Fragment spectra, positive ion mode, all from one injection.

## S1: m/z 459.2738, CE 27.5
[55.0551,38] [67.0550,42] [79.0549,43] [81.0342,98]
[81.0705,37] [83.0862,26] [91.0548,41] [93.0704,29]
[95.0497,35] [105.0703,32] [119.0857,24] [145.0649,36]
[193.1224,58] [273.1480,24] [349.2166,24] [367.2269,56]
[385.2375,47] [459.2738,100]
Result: Ion formula C27H39O6+; adduct and structure open.
Annotated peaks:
  459.2738 = C27H39O6+ precursor
  385.2375 = C24H33O4+
  367.2269 = C24H31O3+
  349.2166 = C24H29O2+
  273.1480 = C17H21O3+
  193.1224 = C12H17O2+
  145.0649 = C10H9O+
  119.0857 = C9H11+
  105.0703 = C8H9+
  95.0497 = C6H7O+
  93.0704 = C7H9+
  91.0548 = C7H7+
  83.0862 = C6H11+
  81.0705 = C6H9+
  81.0342 = C5H5O+
  79.0549 = C6H7+
  67.0550 = C5H7+
  55.0551 = C4H7+

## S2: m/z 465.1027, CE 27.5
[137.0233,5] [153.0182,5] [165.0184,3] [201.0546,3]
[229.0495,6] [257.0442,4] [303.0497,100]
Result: Ion formula C21H21O12+; adduct and structure open. Class: Flavonoids.
Annotated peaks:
  303.0497 = C15H11O7+
  229.0495 = C13H9O4+
  153.0182 = C7H5O4+
  137.0233 = C7H5O3+

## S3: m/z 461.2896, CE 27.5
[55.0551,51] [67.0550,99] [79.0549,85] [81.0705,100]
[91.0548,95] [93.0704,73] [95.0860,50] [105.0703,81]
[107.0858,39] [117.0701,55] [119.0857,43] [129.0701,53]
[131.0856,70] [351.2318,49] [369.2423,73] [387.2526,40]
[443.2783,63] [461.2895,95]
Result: Ion formula C27H41O6+; adduct and structure open.
Annotated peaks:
  461.2895 = C27H41O6+ precursor
  443.2783 = C27H39O5+
  387.2526 = C24H35O4+
  369.2423 = C24H33O3+
  351.2318 = C24H31O2+
  131.0856 = C10H11+
  129.0701 = C10H9+
  119.0857 = C9H11+
  117.0701 = C9H9+
  107.0858 = C8H11+
  105.0703 = C8H9+
  95.0860 = C7H11+
  93.0704 = C7H9+
  91.0548 = C7H7+
  81.0705 = C6H9+
  79.0549 = C6H7+
  67.0550 = C5H7+
  55.0551 = C4H7+

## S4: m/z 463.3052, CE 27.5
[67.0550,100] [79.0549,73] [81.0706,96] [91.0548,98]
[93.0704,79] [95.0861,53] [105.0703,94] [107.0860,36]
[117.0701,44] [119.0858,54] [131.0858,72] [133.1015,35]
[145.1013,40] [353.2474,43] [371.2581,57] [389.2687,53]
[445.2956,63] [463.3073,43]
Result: Ion formula C27H43O6+; adduct and structure open.
Annotated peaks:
  463.3073 = C27H43O6+ precursor
  445.2956 = C27H41O5+
  389.2687 = C24H37O4+
  371.2581 = C24H35O3+
  353.2474 = C24H33O2+
  145.1013 = C11H13+
  133.1015 = C10H13+
  131.0858 = C10H11+
  119.0858 = C9H11+
  117.0701 = C9H9+
  107.0860 = C8H11+
  105.0703 = C8H9+
  95.0861 = C7H11+
  93.0704 = C7H9+
  91.0548 = C7H7+
  81.0706 = C6H9+
  79.0549 = C6H7+
  67.0550 = C5H7+

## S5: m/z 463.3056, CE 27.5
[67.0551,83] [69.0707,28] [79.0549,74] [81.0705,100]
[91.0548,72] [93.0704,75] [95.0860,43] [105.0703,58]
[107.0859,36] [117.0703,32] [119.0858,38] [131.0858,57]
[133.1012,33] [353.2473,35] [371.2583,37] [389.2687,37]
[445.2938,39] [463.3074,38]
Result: Ion formula C27H43O6+; adduct and structure open.
Annotated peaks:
  463.3074 = C27H43O6+ precursor
  445.2938 = C27H41O5+
  389.2687 = C24H37O4+
  371.2583 = C24H35O3+
  353.2473 = C24H33O2+
  133.1012 = C10H13+
  131.0858 = C10H11+
  119.0858 = C9H11+
  117.0703 = C9H9+
  107.0859 = C8H11+
  105.0703 = C8H9+
  95.0860 = C7H11+
  93.0704 = C7H9+
  91.0548 = C7H7+
  81.0705 = C6H9+
  79.0549 = C6H7+
  69.0707 = C5H9+
  67.0551 = C5H7+

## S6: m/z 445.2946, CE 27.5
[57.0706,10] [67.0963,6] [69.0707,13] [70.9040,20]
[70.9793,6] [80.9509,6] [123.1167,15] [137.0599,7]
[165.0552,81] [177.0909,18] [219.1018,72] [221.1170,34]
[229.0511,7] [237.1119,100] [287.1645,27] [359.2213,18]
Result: C27H41O5+; most likely C27H40O5 as [M+H]+. No structure assigned.
Possible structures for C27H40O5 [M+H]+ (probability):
  C=C(C)C1CCC(C)(O)C1CC1=C(O)C(C)(CC=C(C)C)C(=O)C(C(=O)C(C)CC)=C1O, p=0.19
  CCC(C)C(=O)C1=C(O)C2=C(OC(C)(C)C3CCC(C)(O)C3C2)C(C)(CC=C(C)C)C1=O, p=0.10
  CCC(C)C(=O)C1=C(O)C(C)=C2OC(C(C)(O)CCC=C(C)C)CC2(CC=C(C)C)C1=O, p=0.04
  C=C(C)C1CCC(C)(O)C1CC1=C(O)C(C)(CC=C(C)C)C(=O)C(C(=O)CC(C)C)=C1O, p=0.04
  something else, p=0.63
Annotated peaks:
  359.2213 = C22H31O4+
  287.1645 = C18H23O3+
  237.1119 = C13H17O4+
  221.1170 = C13H17O3+
  219.1018 = C13H15O3+
  177.0909 = C11H13O2+
  165.0552 = C9H9O3+
  137.0599 = C8H9O2+
  123.1167 = C9H15+
  69.0707 = C5H9+
  57.0706 = C4H9+

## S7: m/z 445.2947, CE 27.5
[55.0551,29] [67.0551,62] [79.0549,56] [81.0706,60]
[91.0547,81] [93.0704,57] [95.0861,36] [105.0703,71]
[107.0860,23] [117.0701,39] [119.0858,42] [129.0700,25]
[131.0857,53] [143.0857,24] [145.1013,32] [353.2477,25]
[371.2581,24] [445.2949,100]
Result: Ion formula C27H41O5+; adduct and structure open.
Annotated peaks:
  445.2949 = C27H41O5+ precursor
  371.2581 = C24H35O3+
  353.2477 = C24H33O2+
  145.1013 = C11H13+
  143.0857 = C11H11+
  131.0857 = C10H11+
  129.0700 = C10H9+
  119.0858 = C9H11+
  117.0701 = C9H9+
  107.0860 = C8H11+
  105.0703 = C8H9+
  95.0861 = C7H11+
  93.0704 = C7H9+
  91.0547 = C7H7+
  81.0706 = C6H9+
  79.0549 = C6H7+
  67.0551 = C5H7+
  55.0551 = C4H7+

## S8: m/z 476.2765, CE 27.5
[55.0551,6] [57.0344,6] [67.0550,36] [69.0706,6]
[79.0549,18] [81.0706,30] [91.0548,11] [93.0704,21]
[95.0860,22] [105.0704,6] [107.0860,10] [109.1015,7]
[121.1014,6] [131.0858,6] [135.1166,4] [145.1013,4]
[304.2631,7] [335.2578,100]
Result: Lipid: LPE 18:3 (C23H42NO7P, [M+H]+).
Annotated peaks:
  335.2578 = C21H35O3+
  304.2631 = C20H34NO+
  145.1013 = C11H13+
  135.1166 = C10H15+
  131.0858 = C10H11+
  121.1014 = C9H13+
  109.1015 = C8H13+
  107.0860 = C8H11+
  105.0704 = C8H9+
  95.0860 = C7H11+
  93.0704 = C7H9+
  91.0548 = C7H7+
  81.0706 = C6H9+
  79.0549 = C6H7+
  69.0706 = C5H9+
  67.0550 = C5H7+
  57.0344 = C3H5O+
  55.0551 = C4H7+

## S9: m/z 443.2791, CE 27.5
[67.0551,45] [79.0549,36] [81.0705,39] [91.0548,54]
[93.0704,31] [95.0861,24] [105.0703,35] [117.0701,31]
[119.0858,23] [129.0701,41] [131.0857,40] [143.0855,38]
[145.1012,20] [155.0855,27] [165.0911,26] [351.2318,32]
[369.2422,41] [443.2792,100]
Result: Ion formula C27H39O5+; adduct and structure open.
Annotated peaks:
  443.2792 = C27H39O5+ precursor
  369.2422 = C24H33O3+
  351.2318 = C24H31O2+
  165.0911 = C10H13O2+
  155.0855 = C12H11+
  145.1012 = C11H13+
  143.0855 = C11H11+
  131.0857 = C10H11+
  129.0701 = C10H9+
  119.0858 = C9H11+
  117.0701 = C9H9+
  105.0703 = C8H9+
  95.0861 = C7H11+
  93.0704 = C7H9+
  91.0548 = C7H7+
  81.0705 = C6H9+
  79.0549 = C6H7+
  67.0551 = C5H7+

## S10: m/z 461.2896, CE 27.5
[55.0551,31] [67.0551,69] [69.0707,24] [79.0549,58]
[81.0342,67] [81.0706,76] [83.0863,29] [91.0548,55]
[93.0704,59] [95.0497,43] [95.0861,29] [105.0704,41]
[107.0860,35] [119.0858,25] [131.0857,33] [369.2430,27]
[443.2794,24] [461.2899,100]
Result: Ion formula C27H41O6+; adduct and structure open.
Annotated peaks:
  461.2899 = C27H41O6+ precursor
  443.2794 = C27H39O5+
  369.2430 = C24H33O3+
  131.0857 = C10H11+
  119.0858 = C9H11+
  107.0860 = C8H11+
  105.0704 = C8H9+
  95.0861 = C7H11+
  95.0497 = C6H7O+
  93.0704 = C7H9+
  91.0548 = C7H7+
  83.0863 = C6H11+
  81.0706 = C6H9+
  81.0342 = C5H5O+
  79.0549 = C6H7+
  69.0707 = C5H9+
  67.0551 = C5H7+
  55.0551 = C4H7+

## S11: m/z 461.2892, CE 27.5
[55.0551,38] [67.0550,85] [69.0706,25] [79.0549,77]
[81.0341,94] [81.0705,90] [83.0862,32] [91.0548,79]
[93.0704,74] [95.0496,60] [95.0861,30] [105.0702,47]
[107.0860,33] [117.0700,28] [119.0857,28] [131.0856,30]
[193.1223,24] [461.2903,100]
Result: Ion formula C27H41O6+; adduct and structure open.
Annotated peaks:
  461.2903 = C27H41O6+ precursor
  193.1223 = C12H17O2+
  131.0856 = C10H11+
  119.0857 = C9H11+
  117.0700 = C9H9+
  107.0860 = C8H11+
  105.0702 = C8H9+
  95.0861 = C7H11+
  95.0496 = C6H7O+
  93.0704 = C7H9+
  91.0548 = C7H7+
  83.0862 = C6H11+
  81.0705 = C6H9+
  81.0341 = C5H5O+
  79.0549 = C6H7+
  69.0706 = C5H9+
  67.0550 = C5H7+
  55.0551 = C4H7+

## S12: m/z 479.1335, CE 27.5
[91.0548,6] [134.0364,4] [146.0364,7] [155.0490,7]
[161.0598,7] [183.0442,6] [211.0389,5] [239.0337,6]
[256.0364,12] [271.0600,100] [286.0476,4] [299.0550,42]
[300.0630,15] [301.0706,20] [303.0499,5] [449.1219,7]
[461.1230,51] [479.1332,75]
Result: Ion formula C26H23O9+; adduct and structure open.
Annotated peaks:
  479.1332 = C26H23O9+ precursor
  461.1230 = C26H21O8+
  449.1219 = C25H21O8+
  303.0499 = C15H11O7+
  301.0706 = C16H13O6+
  300.0630 = C16H12O6+•
  299.0550 = C16H11O6+
  271.0600 = C15H11O5+
  256.0364 = C14H8O5+•
  211.0389 = C13H7O3+
  183.0442 = C12H7O2+
  161.0598 = C10H9O2+
  155.0490 = C11H7O+
  91.0548 = C7H7+

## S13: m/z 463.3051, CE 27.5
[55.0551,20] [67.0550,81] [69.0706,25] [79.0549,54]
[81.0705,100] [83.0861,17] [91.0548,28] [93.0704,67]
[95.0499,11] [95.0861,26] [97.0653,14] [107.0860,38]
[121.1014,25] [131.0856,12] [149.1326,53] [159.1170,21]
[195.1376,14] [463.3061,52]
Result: Ion formula C27H43O6+; adduct and structure open.
Annotated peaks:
  463.3061 = C27H43O6+ precursor
  195.1376 = C12H19O2+
  159.1170 = C12H15+
  149.1326 = C11H17+
  131.0856 = C10H11+
  121.1014 = C9H13+
  107.0860 = C8H11+
  97.0653 = C6H9O+
  95.0861 = C7H11+
  95.0499 = C6H7O+
  93.0704 = C7H9+
  91.0548 = C7H7+
  83.0861 = C6H11+
  81.0705 = C6H9+
  79.0549 = C6H7+
  69.0706 = C5H9+
  67.0550 = C5H7+
  55.0551 = C4H7+

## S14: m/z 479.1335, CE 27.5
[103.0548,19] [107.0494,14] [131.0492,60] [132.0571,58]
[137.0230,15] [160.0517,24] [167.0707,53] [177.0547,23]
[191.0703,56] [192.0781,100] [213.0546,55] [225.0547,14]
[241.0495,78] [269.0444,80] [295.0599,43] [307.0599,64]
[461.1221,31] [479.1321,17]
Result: Ion formula C26H23O9+; adduct and structure open.
Annotated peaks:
  479.1321 = C26H23O9+ precursor
  461.1221 = C26H21O8+
  307.0599 = C18H11O5+
  295.0599 = C17H11O5+
  269.0444 = C15H9O5+
  241.0495 = C14H9O4+
  225.0547 = C14H9O3+
  213.0546 = C13H9O3+
  192.0781 = C11H12O3+•
  191.0703 = C11H11O3+
  177.0547 = C10H9O3+
  167.0707 = C9H11O3+
  160.0517 = C10H8O2+•
  137.0230 = C7H5O3+
  132.0571 = C9H8O+•
  131.0492 = C9H7O+
  107.0494 = C7H7O+
  103.0548 = C8H7+

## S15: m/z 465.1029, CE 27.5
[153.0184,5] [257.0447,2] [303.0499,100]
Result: Ion formula C21H21O12+; adduct and structure open.
Annotated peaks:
  303.0499 = C15H11O7+
  153.0184 = C7H5O4+

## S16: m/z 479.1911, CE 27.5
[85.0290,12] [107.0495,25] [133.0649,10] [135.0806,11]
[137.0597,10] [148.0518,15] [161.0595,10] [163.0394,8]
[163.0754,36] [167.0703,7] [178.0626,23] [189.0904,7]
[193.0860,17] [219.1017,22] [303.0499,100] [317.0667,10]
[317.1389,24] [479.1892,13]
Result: Ion C24H31O10+; neutral C24H30O10, RDBE 10; structure open.
Annotated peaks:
  479.1892 = C24H31O10+ precursor
  317.1389 = C18H21O5+
  317.0667 = C16H13O7+
  303.0499 = C15H11O7+
  219.1017 = C13H15O3+
  193.0860 = C11H13O3+
  189.0904 = C12H13O2+
  178.0626 = C10H10O3+•
  167.0703 = C9H11O3+
  163.0754 = C10H11O2+
  163.0394 = C9H7O3+
  161.0595 = C10H9O2+
  148.0518 = C9H8O2+•
  137.0597 = C8H9O2+
  135.0806 = C9H11O+
  133.0649 = C9H9O+
  107.0495 = C7H7O+
  85.0290 = C4H5O2+

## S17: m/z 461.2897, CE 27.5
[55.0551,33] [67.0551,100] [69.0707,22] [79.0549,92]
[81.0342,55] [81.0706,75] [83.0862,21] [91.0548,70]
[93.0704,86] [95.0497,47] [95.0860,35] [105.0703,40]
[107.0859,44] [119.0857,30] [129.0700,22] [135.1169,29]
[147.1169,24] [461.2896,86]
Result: Ion formula C27H41O6+; adduct and structure open.
Annotated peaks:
  461.2896 = C27H41O6+ precursor
  147.1169 = C11H15+
  135.1169 = C10H15+
  129.0700 = C10H9+
  119.0857 = C9H11+
  107.0859 = C8H11+
  105.0703 = C8H9+
  95.0860 = C7H11+
  95.0497 = C6H7O+
  93.0704 = C7H9+
  91.0548 = C7H7+
  83.0862 = C6H11+
  81.0706 = C6H9+
  81.0342 = C5H5O+
  79.0549 = C6H7+
  69.0707 = C5H9+
  67.0551 = C5H7+
  55.0551 = C4H7+

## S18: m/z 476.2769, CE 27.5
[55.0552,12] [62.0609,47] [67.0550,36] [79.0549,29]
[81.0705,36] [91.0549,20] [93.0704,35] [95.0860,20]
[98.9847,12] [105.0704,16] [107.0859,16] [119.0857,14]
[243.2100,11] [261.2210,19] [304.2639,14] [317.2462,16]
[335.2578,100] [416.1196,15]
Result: Level 3: LPE 18:3 | C23H42NO7P | [M+H]+. Double-bond position and branching are not determined.
Annotated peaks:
  335.2578 = C21H35O3+
  304.2639 = C20H34NO+
  261.2210 = C18H29O+
  243.2100 = C18H27+
  119.0857 = C9H11+
  107.0859 = C8H11+
  105.0704 = C8H9+
  98.9847 = H4O4P+
  95.0860 = C7H11+
  93.0704 = C7H9+
  91.0549 = C7H7+
  81.0705 = C6H9+
  79.0549 = C6H7+
  67.0550 = C5H7+
  62.0609 = C2H8NO+
  55.0552 = C4H7+

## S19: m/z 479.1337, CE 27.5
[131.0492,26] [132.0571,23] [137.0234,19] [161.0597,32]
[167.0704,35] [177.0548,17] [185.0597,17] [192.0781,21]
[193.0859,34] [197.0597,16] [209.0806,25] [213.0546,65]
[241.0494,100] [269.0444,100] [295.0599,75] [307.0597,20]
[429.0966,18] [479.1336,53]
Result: Ion formula C26H23O9+; adduct and structure open.
Annotated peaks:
  479.1336 = C26H23O9+ precursor
  429.0966 = C25H17O7+
  307.0597 = C18H11O5+
  295.0599 = C17H11O5+
  269.0444 = C15H9O5+
  241.0494 = C14H9O4+
  213.0546 = C13H9O3+
  209.0806 = C11H13O4+
  197.0597 = C13H9O2+
  193.0859 = C11H13O3+
  192.0781 = C11H12O3+•
  185.0597 = C12H9O2+
  177.0548 = C10H9O3+
  167.0704 = C9H11O3+
  161.0597 = C10H9O2+
  137.0234 = C7H5O3+
  132.0571 = C9H8O+•
  131.0492 = C9H7O+

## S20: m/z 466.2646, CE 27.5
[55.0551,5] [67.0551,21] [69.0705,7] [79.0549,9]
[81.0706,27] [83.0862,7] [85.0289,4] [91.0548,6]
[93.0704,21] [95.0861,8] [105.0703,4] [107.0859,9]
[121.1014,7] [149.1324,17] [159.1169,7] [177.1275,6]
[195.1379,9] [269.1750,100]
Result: C21H40NO10+; most likely C21H36O10 as [M+NH4]+. No structure assigned.
Annotated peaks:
  269.1750 = C15H25O4+
  195.1379 = C12H19O2+
  177.1275 = C12H17O+
  159.1169 = C12H15+
  149.1324 = C11H17+
  121.1014 = C9H13+
  107.0859 = C8H11+
  105.0703 = C8H9+
  95.0861 = C7H11+
  93.0704 = C7H9+
  91.0548 = C7H7+
  85.0289 = C4H5O2+
  83.0862 = C6H11+
  81.0706 = C6H9+
  79.0549 = C6H7+
  69.0705 = C5H9+
  67.0551 = C5H7+
  55.0551 = C4H7+

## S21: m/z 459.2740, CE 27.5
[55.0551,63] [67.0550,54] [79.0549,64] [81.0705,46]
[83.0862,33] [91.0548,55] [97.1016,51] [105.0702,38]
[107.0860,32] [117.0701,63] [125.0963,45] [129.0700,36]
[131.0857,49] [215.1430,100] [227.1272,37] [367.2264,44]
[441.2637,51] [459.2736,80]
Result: Ion formula C27H39O6+; adduct and structure open.
Annotated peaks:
  459.2736 = C27H39O6+ precursor
  441.2637 = C27H37O5+
  367.2264 = C24H31O3+
  227.1272 = C12H19O4+
  215.1430 = C15H19O+
  131.0857 = C10H11+
  129.0700 = C10H9+
  125.0963 = C8H13O+
  117.0701 = C9H9+
  107.0860 = C8H11+
  105.0702 = C8H9+
  97.1016 = C7H13+
  91.0548 = C7H7+
  83.0862 = C6H11+
  81.0705 = C6H9+
  79.0549 = C6H7+
  67.0550 = C5H7+
  55.0551 = C4H7+

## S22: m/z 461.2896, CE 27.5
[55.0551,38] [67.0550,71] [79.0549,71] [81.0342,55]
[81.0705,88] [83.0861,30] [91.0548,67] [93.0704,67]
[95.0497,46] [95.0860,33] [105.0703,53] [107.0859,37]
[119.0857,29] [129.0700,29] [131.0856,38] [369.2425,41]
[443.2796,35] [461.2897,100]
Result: Ion formula C27H41O6+; adduct and structure open.
Annotated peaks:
  461.2897 = C27H41O6+ precursor
  443.2796 = C27H39O5+
  369.2425 = C24H33O3+
  131.0856 = C10H11+
  129.0700 = C10H9+
  119.0857 = C9H11+
  107.0859 = C8H11+
  105.0703 = C8H9+
  95.0860 = C7H11+
  95.0497 = C6H7O+
  93.0704 = C7H9+
  91.0548 = C7H7+
  83.0861 = C6H11+
  81.0705 = C6H9+
  81.0342 = C5H5O+
  79.0549 = C6H7+
  67.0550 = C5H7+
  55.0551 = C4H7+

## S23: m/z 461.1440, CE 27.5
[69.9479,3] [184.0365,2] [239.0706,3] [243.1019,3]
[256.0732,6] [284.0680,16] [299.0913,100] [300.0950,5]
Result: C23H25O10+; most likely C23H24O10 as [M+H]+. No structure assigned. Class: Isoflavonoids.
Possible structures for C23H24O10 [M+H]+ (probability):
  6,4'-Dimethoxyisoflavone-7-glucoside, COc1ccc(-c2coc3cc(OC4OC(CO)C(O)C(O)C4O)c(OC)cc3c2=O)cc1, p=0.10
  something else, p=0.90
Annotated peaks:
  299.0913 = C17H15O5+
  284.0680 = C16H12O5+•

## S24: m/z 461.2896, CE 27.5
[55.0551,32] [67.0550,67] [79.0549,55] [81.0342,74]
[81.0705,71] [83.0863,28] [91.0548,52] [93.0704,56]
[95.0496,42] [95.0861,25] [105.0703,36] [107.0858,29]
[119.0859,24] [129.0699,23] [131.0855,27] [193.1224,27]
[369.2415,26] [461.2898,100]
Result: Ion formula C27H41O6+; adduct and structure open.
Annotated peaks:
  461.2898 = C27H41O6+ precursor
  369.2415 = C24H33O3+
  193.1224 = C12H17O2+
  131.0855 = C10H11+
  129.0699 = C10H9+
  119.0859 = C9H11+
  107.0858 = C8H11+
  105.0703 = C8H9+
  95.0861 = C7H11+
  95.0496 = C6H7O+
  93.0704 = C7H9+
  91.0548 = C7H7+
  83.0863 = C6H11+
  81.0705 = C6H9+
  81.0342 = C5H5O+
  79.0549 = C6H7+
  67.0550 = C5H7+
  55.0551 = C4H7+

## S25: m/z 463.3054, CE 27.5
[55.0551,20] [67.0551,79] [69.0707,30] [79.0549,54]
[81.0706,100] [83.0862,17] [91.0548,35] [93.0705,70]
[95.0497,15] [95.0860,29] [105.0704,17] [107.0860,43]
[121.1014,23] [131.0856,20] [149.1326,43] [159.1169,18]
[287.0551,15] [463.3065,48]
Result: Ion formula C27H43O6+; adduct and structure open.
Annotated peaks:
  463.3065 = C27H43O6+ precursor
  159.1169 = C12H15+
  149.1326 = C11H17+
  131.0856 = C10H11+
  121.1014 = C9H13+
  107.0860 = C8H11+
  105.0704 = C8H9+
  95.0860 = C7H11+
  95.0497 = C6H7O+
  93.0705 = C7H9+
  91.0548 = C7H7+
  83.0862 = C6H11+
  81.0706 = C6H9+
  79.0549 = C6H7+
  69.0707 = C5H9+
  67.0551 = C5H7+
  55.0551 = C4H7+

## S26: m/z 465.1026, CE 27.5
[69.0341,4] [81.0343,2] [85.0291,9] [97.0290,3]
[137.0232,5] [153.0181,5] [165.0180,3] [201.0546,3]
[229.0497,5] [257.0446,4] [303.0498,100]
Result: Neutral formula C21H20O12 ([M+H]+); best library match Hyperoside, SMILES c12cc(O)cc(O)c1c(=O)c(OC1OC(CO)C(O)C(O)C1O)c(-c1ccc(O)c(O)c1)o2. Alternative with the same formula: Isoquercitroside (O=c1c(OC2OC(C(O)CO)C(O)C2O)c(-c2ccc(O)c(O)c2)oc2cc(O)cc(O)c12). (Flavonoids). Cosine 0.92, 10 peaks.
Annotated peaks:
  303.0498 = C15H11O7+
  257.0446 = C14H9O5+
  229.0497 = C13H9O4+
  201.0546 = C12H9O3+
  165.0180 = C8H5O4+
  153.0181 = C7H5O4+
  137.0232 = C7H5O3+
  97.0290 = C5H5O2+
  85.0291 = C4H5O2+

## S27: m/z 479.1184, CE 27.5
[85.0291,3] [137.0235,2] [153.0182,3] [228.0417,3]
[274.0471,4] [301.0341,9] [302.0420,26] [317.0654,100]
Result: Neutral formula C22H22O12 ([M+H]+); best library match Isorhamnetin-3-O-glucoside, SMILES COc1cc(-c2oc3cc(O)cc(O)c3c(=O)c2OC2OC(CO)C(O)C(O)C2O)ccc1O. The isomer COc1c(-c2ccc(O)c(OC3OC(CO)C(O)C(O)C3O)c2)oc2cc(O)cc(O)c2c1=O fits about as well. Belongs to Phenylpropanoids and polyketides > Flavonoids.
Annotated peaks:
  317.0654 = C16H13O7+
  302.0420 = C15H10O7+•
  153.0182 = C7H5O4+
  85.0291 = C4H5O2+

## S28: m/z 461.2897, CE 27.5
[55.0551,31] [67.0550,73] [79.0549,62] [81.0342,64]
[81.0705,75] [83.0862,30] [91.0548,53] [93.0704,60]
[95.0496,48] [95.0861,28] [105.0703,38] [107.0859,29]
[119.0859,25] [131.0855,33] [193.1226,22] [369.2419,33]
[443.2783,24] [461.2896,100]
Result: Ion formula C27H41O6+; adduct and structure open.
Annotated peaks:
  461.2896 = C27H41O6+ precursor
  443.2783 = C27H39O5+
  369.2419 = C24H33O3+
  193.1226 = C12H17O2+
  131.0855 = C10H11+
  119.0859 = C9H11+
  107.0859 = C8H11+
  105.0703 = C8H9+
  95.0861 = C7H11+
  95.0496 = C6H7O+
  93.0704 = C7H9+
  91.0548 = C7H7+
  83.0862 = C6H11+
  81.0705 = C6H9+
  81.0342 = C5H5O+
  79.0549 = C6H7+
  67.0550 = C5H7+
  55.0551 = C4H7+

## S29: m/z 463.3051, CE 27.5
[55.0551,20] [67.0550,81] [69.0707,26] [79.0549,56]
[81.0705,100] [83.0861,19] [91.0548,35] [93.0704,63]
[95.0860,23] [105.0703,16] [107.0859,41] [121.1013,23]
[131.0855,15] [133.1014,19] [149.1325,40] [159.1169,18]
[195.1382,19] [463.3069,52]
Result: Ion formula C27H43O6+; adduct and structure open.
Annotated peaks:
  463.3069 = C27H43O6+ precursor
  195.1382 = C12H19O2+
  159.1169 = C12H15+
  149.1325 = C11H17+
  133.1014 = C10H13+
  131.0855 = C10H11+
  121.1013 = C9H13+
  107.0859 = C8H11+
  105.0703 = C8H9+
  95.0860 = C7H11+
  93.0704 = C7H9+
  91.0548 = C7H7+
  83.0861 = C6H11+
  81.0705 = C6H9+
  79.0549 = C6H7+
  69.0707 = C5H9+
  67.0550 = C5H7+
  55.0551 = C4H7+

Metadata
Study organism: Indigofera bungeana
Instrument: Q Exactive
Dataset: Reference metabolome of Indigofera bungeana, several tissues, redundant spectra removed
